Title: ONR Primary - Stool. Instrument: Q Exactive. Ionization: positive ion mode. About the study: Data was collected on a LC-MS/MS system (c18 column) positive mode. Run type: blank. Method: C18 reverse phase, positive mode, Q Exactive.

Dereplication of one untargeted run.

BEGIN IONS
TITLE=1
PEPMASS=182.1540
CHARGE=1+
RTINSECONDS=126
56.0872 1
75.9307 1
92.0788 1
93.0697 1 C7H9+ (loss of C4H11NO)
107.0855 1 C8H11+ (loss of C3H9NO)
122.0963 6 C8H12N+ (loss of C3H8O)
125.0830 1
126.0913 19 C7H12NO+ (loss of C4H8)
131.9723 1
135.1029 1
136.1120 2 C9H14N+ (loss of C2H6O)
140.1070 10 C8H14NO+ (loss of C3H6)
140.9510 2
150.1282 2 C10H16N+ (loss of CH4O)
154.1224 1 C9H16NO+ (loss of C2H4)
155.9744 2
164.1445 1
177.9562 1
182.1539 100 C11H20NO+ precursor
END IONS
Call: Ion C11H20NO+, likely [M+H]+ of C11H19NO; structure open. Confidence 0.83.

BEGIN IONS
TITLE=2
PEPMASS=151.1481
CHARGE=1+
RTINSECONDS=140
57.0704 33 C4H9+ (loss of C7H10)
67.0547 6 C5H7+ (loss of C6H12)
81.0700 11 C6H9+ (loss of C5H10)
90.8721 4
95.0853 52 C7H11+ (loss of C4H8)
107.9598 27
109.1012 78 C8H13+ (loss of C3H6)
109.9587 17
110.0716 6
123.1167 10 C9H15+ (loss of C2H4)
137.0862 4
142.0317 4
146.9741 6
148.9769 5
151.1481 100 C11H19+ precursor
END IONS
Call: Ion formula C11H19+; adduct and structure open. Confidence 1.00.

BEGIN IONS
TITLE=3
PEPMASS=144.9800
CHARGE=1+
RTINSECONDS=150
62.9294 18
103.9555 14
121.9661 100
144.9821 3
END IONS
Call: Unknown.
